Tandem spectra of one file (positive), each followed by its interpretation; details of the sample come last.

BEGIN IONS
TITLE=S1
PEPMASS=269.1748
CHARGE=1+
67.0550 764 C5H7+
79.0549 436 C6H7+
81.0705 999 C6H9+
91.0548 300 C7H7+
93.0704 691 C7H9+
107.0859 296 C8H11+
149.1325 443 C11H17+
159.1169 344 C12H15+
177.1275 276 C12H17O+ (C3H8O3 lost)
269.1744 920 C15H25O4+ (precursor)
END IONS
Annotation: Ion formula C15H25O4+; adduct and structure open. CE 27.5.

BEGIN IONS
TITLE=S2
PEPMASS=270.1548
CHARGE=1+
69.0343 48 C4H5O+
72.0815 39
73.0655 999 C4H9O+
85.0289 144 C4H5O2+
91.0759 80 C4H11O2+
97.0290 39
110.0716 76
127.0390 50 C6H7O3+
145.0496 43 C6H9O4+
224.1390 39
END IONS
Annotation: Ion C10H24NO7+, likely [M+NH4]+ of C10H20O7; structure open. CE 27.5.
Ranked candidates for C10H20O7 [M+NH4]+: 2-(4-hydroxybutoxy)-6-(hydroxymethyl)oxane-3,4,5-triol, OCCCCOC1OC(CO)C(O)C(O)C1O (in silico), p=0.06; COC(C)(C)OC1OC(CO)C(O)C(O)C1O, p=0.05; 2,3-Butanediol glucoside, CC(O)C(C)OC1OC(CO)C(O)C(O)C1O, p=0.05; none of these, p=0.84

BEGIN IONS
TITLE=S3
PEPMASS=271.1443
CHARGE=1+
108.0811 144 C7H10N+
197.0836 131 C13H11NO+•
211.0990 207 C14H13NO+•
213.1021 146 C13H13N2O+ (C3H6O lost)
226.1226 422 C15H16NO+ (CH3NO lost)
227.1176 189 C14H15N2O+ (C2H4O lost)
228.1255 299 C14H16N2O+•
243.1492 273 C15H19N2O+ (CO lost)
256.1205 173 C15H16N2O2+•
271.1440 999 C16H19N2O2+ (precursor)
END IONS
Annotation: Ion C16H19N2O2+, likely [M+H]+ of C16H18N2O2; structure open. CE 27.5.

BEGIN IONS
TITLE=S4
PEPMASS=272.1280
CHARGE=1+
107.0495 999 C7H7O+ hydroxybenzyl
115.0543 51 C9H7+
123.0443 80 C7H7O2+
143.0491 99 C10H7O+
145.0648 73 C10H9O+
161.0597 200 C10H9O2+
237.0904 35 C16H13O2+ (H2O + NH3 lost)
255.1015 293 C16H15O3+ (NH3 lost)
272.1280 526 C16H18NO3+ (precursor)
END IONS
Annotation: Higenamine, C16H17NO3, [M+H]+, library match (level 2). SMILES Oc1cc2c(cc1O)CCNC2Cc1ccc(O)cc1. (Organoheterocyclic compounds > Isoquinolines and derivatives). CE 27.5.

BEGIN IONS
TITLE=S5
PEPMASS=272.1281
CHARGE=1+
107.0495 999 C7H7O+ hydroxybenzyl
115.0545 50 C9H7+
123.0443 80 C7H7O2+
143.0493 94 C10H7O+
145.0649 71 C10H9O+
161.0597 194 C10H9O2+
209.0965 34 C15H13O+ (CH5NO2 lost)
237.0912 42 C16H13O2+ (H2O + NH3 lost)
255.1015 318 C16H15O3+ (NH3 lost)
272.1280 551 C16H18NO3+ (precursor)
END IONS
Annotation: Neutral formula C16H17NO3 ([M+H]+); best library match Higenamine, SMILES Oc1ccc(CC2NCCc3cc(O)c(O)cc32)cc1. Compound class: Organoheterocyclic compounds / Isoquinolines and derivatives. CE 27.5.

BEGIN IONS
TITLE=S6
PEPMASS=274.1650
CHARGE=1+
68.0503 328 C4H6N+
84.0451 449 C4H6NO+
96.0450 87 C5H6NO+
102.0555 44 C4H8NO2+
114.0553 815 C5H8NO2+
130.0500 60 C5H8NO3+
142.0500 263 C6H8NO3+
160.0605 999 C6H10NO4+
230.1754 36
274.1645 129 C13H24NO5+ (precursor)
END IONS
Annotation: Ion C13H24NO5+, likely [M+H]+ of C13H23NO5; structure open. Class: Carboxylic acids and derivatives. CE 27.5.
Ranked candidates for C13H23NO5 [M+H]+: CCCCCC(=O)CC(NCCCC(=O)O)C(=O)O (in silico), p=0.21; none of these, p=0.79

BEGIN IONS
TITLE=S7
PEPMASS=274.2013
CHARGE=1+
56.0503 81 C3H6N+
67.0550 68 C5H7+
72.0451 80 C3H6NO+
81.0706 104 C6H9+
84.0813 58 C5H10N+
194.1540 126 C12H20NO+ (C2H8O3 lost)
212.1645 403 C12H22NO2+ (C2H6O2 lost)
230.1751 999 C12H24NO3+ (C2H4O lost)
256.1907 618 C14H26NO3+ (H2O lost)
274.2023 113 C14H28NO4+ (precursor)
END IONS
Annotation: Ion C14H28NO4+, likely [M+H]+ of C14H27NO4; structure open. CE 27.5.

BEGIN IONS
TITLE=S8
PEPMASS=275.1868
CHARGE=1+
72.0815 95 C4H10N+
103.0547 122 C8H7+
114.1029 78 C5H12N3+
128.1183 83 C6H14N3+
129.1025 87 C6H13N2O+
131.0493 999 C9H7O+
201.1386 151 C13H17N2+ (C2H6N2O lost)
202.1227 324 C13H16NO+ (C2H7N3 lost)
258.1603 72 C15H20N3O+ (NH3 lost)
275.1865 710 C15H23N4O+ (precursor)
END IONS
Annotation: Ion C15H23N4O+, likely [M+H]+ of C15H22N4O; structure open. Class: Cinnamic acids and derivatives. CE 27.5.
Ranked candidates for C15H22N4O [M+H]+: CNC(=N)NCCCCNC(=O)C=Cc1ccccc1 (in silico), p=0.19; none of these, p=0.81

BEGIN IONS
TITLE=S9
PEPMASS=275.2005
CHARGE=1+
67.0550 211 C5H7+
79.0549 262 C6H7+
91.0548 305 C7H7+
93.0704 199 C7H9+
105.0703 373 C8H9+
119.0858 277 C9H11+
133.1013 238 C10H13+
149.0961 241 C10H13O+
219.1743 218 C15H23O+ (C3H4O lost)
275.2005 999 C18H27O2+ (precursor)
END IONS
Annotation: Ion formula C18H27O2+; adduct and structure open. Class: Fatty Acyls. CE 27.5.

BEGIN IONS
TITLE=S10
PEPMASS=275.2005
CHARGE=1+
67.0550 150 C5H7+
79.0549 151 C6H7+
81.0705 149 C6H9+
91.0547 395 C7H7+
93.0704 148 C7H9+
105.0702 524 C8H9+
119.0857 356 C9H11+
133.1012 281 C10H13+
147.1168 218 C11H15+
275.2005 999 C18H27O2+ (precursor)
END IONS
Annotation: Ion formula C18H27O2+; adduct and structure open. Class: Fatty Acyls. CE 27.5.

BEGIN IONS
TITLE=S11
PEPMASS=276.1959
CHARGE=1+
59.0500 31 C3H7O+
105.0703 22
118.0654 120 C8H8N+
132.0807 45 C9H10N+
133.0884 25
146.0960 45 C10H12N+
176.1433 608 C12H18N+
276.1957 999 C17H26NO2+ (precursor)
END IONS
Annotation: Ion formula C17H26NO2+; adduct and structure open. CE 27.5.

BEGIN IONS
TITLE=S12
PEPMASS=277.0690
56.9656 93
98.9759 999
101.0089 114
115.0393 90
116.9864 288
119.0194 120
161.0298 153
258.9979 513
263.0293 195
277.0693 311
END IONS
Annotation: Unassigned. CE 27.5.

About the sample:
Organism listed for the study: Rostellularia procumbens
Acquired on: Q Exactive
Title: Reference metabolome of Rostellularia procumbens, several tissues, redundant spectra removed
